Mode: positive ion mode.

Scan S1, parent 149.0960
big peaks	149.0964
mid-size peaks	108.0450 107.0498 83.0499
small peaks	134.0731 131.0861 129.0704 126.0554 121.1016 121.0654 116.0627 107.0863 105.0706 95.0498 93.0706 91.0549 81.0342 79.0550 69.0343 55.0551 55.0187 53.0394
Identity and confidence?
Ion formula C10H13O+; adduct and structure open. RT = 11.4 min.
Assigned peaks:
- 55.0187 C3H3O+ loss of C7H10
- 55.0551 C4H7+ loss of C6H6O
- 69.0343 C4H5O+ loss of C6H8
- 79.0550 C6H7+ loss of C4H6O
- 81.0342 C5H5O+ loss of C5H8
- 83.0499 C5H7O+ loss of C5H6
- 91.0549 C7H7+ loss of C3H6O
- 93.0706 C7H9+ loss of C3H4O
- 95.0498 C6H7O+ loss of C4H6
- 105.0706 C8H9+ loss of C2H4O
- 107.0498 C7H7O+ loss of C3H6
- 107.0863 C8H11+ loss of C2H2O
- 121.0654 C8H9O+ loss of C2H4
- 121.1016 C9H13+ loss of CO
- 131.0861 C10H11+ loss of H2O
- 134.0731 C9H10O+•
- 149.0964 C10H13O+ (precursor)

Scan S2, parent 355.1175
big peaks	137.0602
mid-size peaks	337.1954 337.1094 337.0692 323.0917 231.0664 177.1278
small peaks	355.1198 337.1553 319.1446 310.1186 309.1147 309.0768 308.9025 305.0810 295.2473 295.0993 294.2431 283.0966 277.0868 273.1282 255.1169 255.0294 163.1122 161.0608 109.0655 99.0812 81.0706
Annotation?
Likely formula C20H18O6 ([M+H]+, ion C20H19O6+). RT = 11.5 min.
Assigned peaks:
- 81.0706 C6H9+
- 99.0812 C6H11O+
- 109.0655 C7H9O+
- 137.0602 C8H9O2+
- 161.0608 C10H9O2+
- 231.0664 C13H11O4+
- 277.0868 C18H13O3+ loss of C2H6O3
- 309.0768 C18H13O5+ loss of C2H6O
- 337.1094 C20H17O5+ loss of H2O
- 355.1198 C20H19O6+ (precursor)

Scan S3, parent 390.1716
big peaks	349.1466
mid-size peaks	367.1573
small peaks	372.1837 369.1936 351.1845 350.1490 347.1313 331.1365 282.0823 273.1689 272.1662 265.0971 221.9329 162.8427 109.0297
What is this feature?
Not annotated. RT = 11.5 min

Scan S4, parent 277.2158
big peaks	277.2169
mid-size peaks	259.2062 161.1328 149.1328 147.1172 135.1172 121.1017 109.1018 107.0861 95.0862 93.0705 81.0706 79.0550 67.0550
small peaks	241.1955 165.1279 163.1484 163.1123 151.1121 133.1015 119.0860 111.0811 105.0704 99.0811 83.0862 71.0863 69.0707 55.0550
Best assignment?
Ion formula C18H29O2+; adduct and structure open. RT = 11.5 min.
Assigned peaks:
- 55.0550 C4H7+
- 67.0550 C5H7+
- 69.0707 C5H9+
- 71.0863 C5H11+
- 79.0550 C6H7+
- 81.0706 C6H9+
- 83.0862 C6H11+
- 93.0705 C7H9+
- 95.0862 C7H11+
- 99.0811 C6H11O+
- 105.0704 C8H9+
- 107.0861 C8H11+
- 109.1018 C8H13+
- 111.0811 C7H11O+
- 119.0860 C9H11+
- 121.1017 C9H13+
- 133.1015 C10H13+
- 135.1172 C10H15+
- 147.1172 C11H15+
- 149.1328 C11H17+
- 151.1121 C10H15O+
- 161.1328 C12H17+
- 163.1123 C11H15O+
- 163.1484 C12H19+
- 165.1279 C11H17O+
- 241.1955 C18H25+ loss of 2 H2O
- 259.2062 C18H27O+ loss of H2O
- 277.2169 C18H29O2+ (precursor)

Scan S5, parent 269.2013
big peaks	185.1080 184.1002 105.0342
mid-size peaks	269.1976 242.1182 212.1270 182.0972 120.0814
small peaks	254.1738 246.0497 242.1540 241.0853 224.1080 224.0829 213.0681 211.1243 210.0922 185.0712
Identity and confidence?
Likely formula C18H24N2 ([M+H]+, ion C18H25N2+). Class: Organonitrogen compounds. RT = 11.6 min.
Assigned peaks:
- 120.0814 C8H10N+
- 182.0972 C13H12N+ loss of C5H13N
- 184.1002 C12H12N2+•
- 185.1080 C12H13N2+ loss of C6H12
Chance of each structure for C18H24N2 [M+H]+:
- 0.37 6PPD, CC(C)CC(C)Nc1ccc(Nc2ccccc2)cc1
- 0.13 4-N-(3-methylpentan-2-yl)-1-N-phenylbenzene-1,4-diamine, CCC(C)C(C)Nc1ccc(Nc2ccccc2)cc1
- 0.03 N-(4-Methylpentan-2-yl)-N-phenylbenzene-1,4-diamine, CC(C)CC(C)N(c1ccccc1)c1ccc(N)cc1
- 0.47 none of these

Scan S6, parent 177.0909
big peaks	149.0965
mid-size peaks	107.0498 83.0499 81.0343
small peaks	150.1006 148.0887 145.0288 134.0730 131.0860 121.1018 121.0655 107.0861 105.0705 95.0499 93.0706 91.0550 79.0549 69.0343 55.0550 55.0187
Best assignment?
Ion formula C11H13O2+; adduct and structure open. RT = 11.4 min.
Assigned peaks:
- 55.0550 C4H7+
- 69.0343 C4H5O+
- 81.0343 C5H5O+ loss of C6H8O
- 83.0499 C5H7O+ loss of C6H6O
- 91.0550 C7H7+ loss of C4H6O2
- 93.0706 C7H9+ loss of C4H4O2
- 107.0498 C7H7O+ loss of C4H6O
- 131.0860 C10H11+ loss of CH2O2
- 149.0965 C10H13O+ loss of CO

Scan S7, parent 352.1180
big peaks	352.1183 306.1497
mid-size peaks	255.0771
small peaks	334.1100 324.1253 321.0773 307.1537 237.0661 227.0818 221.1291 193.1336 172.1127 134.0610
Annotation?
Unassigned. RT = 11.6 min

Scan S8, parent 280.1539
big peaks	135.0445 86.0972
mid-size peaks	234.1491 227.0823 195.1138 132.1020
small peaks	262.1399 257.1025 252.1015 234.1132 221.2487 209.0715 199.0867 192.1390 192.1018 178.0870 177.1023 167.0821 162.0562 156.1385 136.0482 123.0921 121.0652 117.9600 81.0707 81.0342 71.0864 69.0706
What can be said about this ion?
Ion formula C15H22NO4+; adduct and structure open. RT = 11.6 min.
Assigned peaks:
- 86.0972 C5H12N+
- 121.0652 C8H9O+
- 132.1020 C6H14NO2+
- 135.0445 C8H7O2+
- 156.1385 C9H18NO+
- 192.1018 C11H14NO2+ loss of C4H8O2
- 192.1390 C12H18NO+ loss of C3H4O3
- 234.1132 C13H16NO3+ loss of C2H6O
- 234.1491 C14H20NO2+ loss of CH2O2

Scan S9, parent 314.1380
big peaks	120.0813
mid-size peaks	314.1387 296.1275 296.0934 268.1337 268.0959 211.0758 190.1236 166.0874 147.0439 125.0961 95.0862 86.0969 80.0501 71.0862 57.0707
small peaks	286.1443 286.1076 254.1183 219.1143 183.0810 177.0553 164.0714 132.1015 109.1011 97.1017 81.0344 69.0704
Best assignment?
Likely formula C18H19NO4 ([M+H]+, ion C18H20NO4+). RT = 11.3 min.
Assigned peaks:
- 57.0707 C4H9+
- 69.0704 C5H9+
- 71.0862 C5H11+
- 80.0501 C5H6N+
- 81.0344 C5H5O+
- 86.0969 C5H12N+
- 95.0862 C7H11+
- 97.1017 C7H13+
- 109.1011 C8H13+
- 120.0813 C8H10N+
- 125.0961 C8H13O+
- 147.0439 C9H7O2+
- 164.0714 C9H10NO2+
- 166.0874 C9H12NO2+
- 177.0553 C10H9O3+
- 183.0810 C13H11O+
- 190.1236 C12H16NO+
- 211.0758 C14H11O2+
- 254.1183 C16H16NO2+ loss of C2H4O2
- 268.1337 C17H18NO2+ loss of CH2O2
- 286.1443 C17H20NO3+ loss of CO
- 314.1387 C18H20NO4+ (precursor)

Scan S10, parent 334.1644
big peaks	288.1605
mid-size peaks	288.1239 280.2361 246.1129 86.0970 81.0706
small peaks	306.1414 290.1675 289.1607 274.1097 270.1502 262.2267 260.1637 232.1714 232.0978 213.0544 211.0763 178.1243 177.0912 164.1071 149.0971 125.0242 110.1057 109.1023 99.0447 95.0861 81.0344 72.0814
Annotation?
Likely formula C18H23NO5 ([M+H]+, ion C18H24NO5+). RT = 11.4 min.
Assigned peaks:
- 72.0814 C4H10N+
- 81.0344 C5H5O+
- 81.0706 C6H9+
- 86.0970 C5H12N+
- 95.0861 C7H11+
- 99.0447 C5H7O2+
- 109.1023 C8H13+
- 125.0242 C6H5O3+
- 149.0971 C10H13O+
- 164.1071 C10H14NO+
- 177.0912 C11H13O2+
- 178.1243 C11H16NO+
- 232.0978 C13H14NO3+
- 232.1714 C15H22NO+
- 246.1129 C14H16NO3+ loss of C4H8O2
- 270.1502 C17H20NO2+ loss of CH2O2 + H2O
- 288.1239 C16H18NO4+ loss of C2H6O
- 288.1605 C17H22NO3+ loss of CH2O2

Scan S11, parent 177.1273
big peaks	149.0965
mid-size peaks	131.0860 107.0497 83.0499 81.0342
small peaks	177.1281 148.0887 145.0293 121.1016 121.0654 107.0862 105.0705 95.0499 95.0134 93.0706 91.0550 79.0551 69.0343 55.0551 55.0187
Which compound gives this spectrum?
Ion formula C12H17O+; adduct and structure open. RT = 11.5 min.
Assigned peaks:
- 55.0551 C4H7+
- 69.0343 C4H5O+
- 81.0342 C5H5O+ loss of C7H12
- 83.0499 C5H7O+ loss of C7H10
- 91.0550 C7H7+ loss of C5H10O
- 93.0706 C7H9+ loss of C5H8O
- 107.0497 C7H7O+ loss of C5H10
- 131.0860 C10H11+ loss of C2H6O
- 149.0965 C10H13O+ loss of C2H4
- 177.1281 C12H17O+ (precursor)

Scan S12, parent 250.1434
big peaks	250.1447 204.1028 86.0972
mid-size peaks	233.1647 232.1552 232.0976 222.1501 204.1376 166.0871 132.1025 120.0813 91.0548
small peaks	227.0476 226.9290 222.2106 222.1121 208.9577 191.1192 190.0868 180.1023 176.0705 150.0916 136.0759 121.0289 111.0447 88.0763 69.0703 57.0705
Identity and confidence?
Ion formula C14H20NO3+; adduct and structure open. Class: Carboxylic acids and derivatives. RT = 11.4 min.
Assigned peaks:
- 57.0705 C4H9+
- 69.0703 C5H9+
- 86.0972 C5H12N+
- 88.0763 C4H10NO+
- 91.0548 C7H7+
- 111.0447 C6H7O2+
- 120.0813 C8H10N+
- 121.0289 C7H5O2+
- 132.1025 C6H14NO2+
- 136.0759 C8H10NO+
- 150.0916 C9H12NO+
- 166.0871 C9H12NO2+ loss of C5H8O
- 176.0705 C10H10NO2+ loss of C4H10O
- 180.1023 C10H14NO2+ loss of C4H6O
- 190.0868 C11H12NO2+ loss of C3H8O
- 204.1028 C12H14NO2+ loss of C2H6O
- 222.1501 C13H20NO2+ loss of CO
- 250.1447 C14H20NO3+ (precursor)

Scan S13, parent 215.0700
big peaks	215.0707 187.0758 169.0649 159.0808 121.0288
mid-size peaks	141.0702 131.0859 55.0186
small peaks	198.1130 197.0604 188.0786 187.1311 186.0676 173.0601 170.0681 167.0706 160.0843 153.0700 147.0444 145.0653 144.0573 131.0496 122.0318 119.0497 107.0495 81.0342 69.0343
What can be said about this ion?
Likely formula C13H10O3 ([M+H]+, ion C13H11O3+). RT = 11.4 min.
Assigned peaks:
- 55.0186 C3H3O+
- 69.0343 C4H5O+
- 81.0342 C5H5O+
- 119.0497 C8H7O+ loss of C5H4O2
- 121.0288 C7H5O2+ loss of C6H6O
- 131.0496 C9H7O+ loss of C4H4O2
- 131.0859 C10H11+ loss of C3O3
- 141.0702 C11H9+ loss of C2H2O3
- 144.0573 C10H8O+•
- 145.0653 C10H9O+ loss of C3H2O2
- 147.0444 C9H7O2+ loss of C4H4O
- 159.0808 C11H11O+ loss of C2O2
- 169.0649 C12H9O+ loss of CH2O2
- 173.0601 C11H9O2+ loss of C2H2O
- 187.0758 C12H11O2+ loss of CO
- 197.0604 C13H9O2+ loss of H2O
- 215.0707 C13H11O3+ (precursor)

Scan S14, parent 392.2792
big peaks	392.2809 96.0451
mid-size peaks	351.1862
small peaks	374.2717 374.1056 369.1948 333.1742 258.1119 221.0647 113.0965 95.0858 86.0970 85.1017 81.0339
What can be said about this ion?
Formula only (level 4): C23H37NO4, [M+H]+. RT = 11.4 min.
Assigned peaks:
- 81.0339 C5H5O+
- 96.0451 C5H6NO+
- 113.0965 C7H13O+
- 392.2809 C23H38NO4+ (precursor)

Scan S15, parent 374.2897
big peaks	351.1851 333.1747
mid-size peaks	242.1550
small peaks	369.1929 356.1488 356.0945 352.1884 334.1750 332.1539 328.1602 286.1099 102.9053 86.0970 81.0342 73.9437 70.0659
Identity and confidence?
No confident match or formula. RT = 11.5 min

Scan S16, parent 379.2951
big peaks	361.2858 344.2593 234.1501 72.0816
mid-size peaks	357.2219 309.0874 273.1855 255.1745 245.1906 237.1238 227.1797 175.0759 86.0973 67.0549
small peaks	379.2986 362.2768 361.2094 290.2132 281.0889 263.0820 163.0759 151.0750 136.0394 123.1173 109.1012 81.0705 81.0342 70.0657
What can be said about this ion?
Likely formula C22H38N2O3 ([M+H]+, ion C22H39N2O3+). RT = 11.4 min.
Assigned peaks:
- 67.0549 C5H7+
- 70.0657 C4H8N+
- 72.0816 C4H10N+
- 81.0342 C5H5O+
- 81.0705 C6H9+
- 86.0973 C5H12N+
- 109.1012 C8H13+
- 123.1173 C9H15+
- 136.0394 C7H6NO2+
- 163.0759 C10H11O2+
- 175.0759 C11H11O2+
- 234.1501 C14H20NO2+
- 237.1238 C12H17N2O3+
- 245.1906 C17H25O+
- 290.2132 C18H28NO2+ loss of C4H11NO
- 344.2593 C22H34NO2+ loss of H2O + NH3
- 361.2858 C22H37N2O2+ loss of H2O
- 379.2986 C22H39N2O3+ (precursor)

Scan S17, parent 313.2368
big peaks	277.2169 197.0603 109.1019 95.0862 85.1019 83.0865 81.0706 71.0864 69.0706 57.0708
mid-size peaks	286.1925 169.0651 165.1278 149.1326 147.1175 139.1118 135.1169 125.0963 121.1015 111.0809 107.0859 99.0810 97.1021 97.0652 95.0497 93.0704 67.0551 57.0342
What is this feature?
Ion formula C18H33O4+; adduct and structure open. RT = 11.5 min.
Assigned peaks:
- 57.0342 C3H5O+
- 57.0708 C4H9+
- 67.0551 C5H7+
- 69.0706 C5H9+
- 71.0864 C5H11+
- 81.0706 C6H9+
- 83.0865 C6H11+
- 85.1019 C6H13+
- 93.0704 C7H9+
- 95.0497 C6H7O+
- 95.0862 C7H11+
- 97.0652 C6H9O+
- 97.1021 C7H13+
- 99.0810 C6H11O+
- 107.0859 C8H11+
- 109.1019 C8H13+
- 111.0809 C7H11O+
- 121.1015 C9H13+
- 125.0963 C8H13O+
- 135.1169 C10H15+
- 139.1118 C9H15O+
- 147.1175 C11H15+
- 149.1326 C11H17+
- 165.1278 C11H17O+
- 277.2169 C18H29O2+ loss of 2 H2O

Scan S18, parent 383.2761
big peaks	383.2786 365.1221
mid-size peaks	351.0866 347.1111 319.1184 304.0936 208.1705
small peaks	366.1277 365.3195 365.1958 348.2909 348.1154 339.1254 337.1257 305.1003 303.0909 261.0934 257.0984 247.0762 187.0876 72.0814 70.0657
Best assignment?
Not annotated. RT = 11.4 min

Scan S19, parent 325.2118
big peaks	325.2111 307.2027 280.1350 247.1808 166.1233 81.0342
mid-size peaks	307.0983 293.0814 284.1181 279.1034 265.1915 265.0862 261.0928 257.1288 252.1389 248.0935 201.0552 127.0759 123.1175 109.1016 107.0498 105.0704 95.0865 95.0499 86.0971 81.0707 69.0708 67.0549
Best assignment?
No annotation. RT = 11.5 min

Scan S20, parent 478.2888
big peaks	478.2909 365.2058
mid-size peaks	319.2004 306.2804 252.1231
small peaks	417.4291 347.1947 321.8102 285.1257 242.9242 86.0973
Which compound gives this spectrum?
Likely formula C23H41N3O6 ([M+Na]+, ion C23H41N3NaO6+). RT = 11.4 min.
Assigned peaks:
- 86.0973 C5H12N+
- 306.2804 C20H36NO+
- 319.2004 C16H28N2NaO3+
- 347.1947 C17H28N2NaO4+
- 365.2058 C17H30N2NaO5+
- 478.2909 C23H41N3NaO6+ (precursor)

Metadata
Source given for the study: cereal vinegar sediment (food)
MS platform: Q Exactive HF-X
Extract: 80% methanol
Method: positive mode, HSS T3, Q Exactive HF-X
Material: cereal vinegar sediment
Study: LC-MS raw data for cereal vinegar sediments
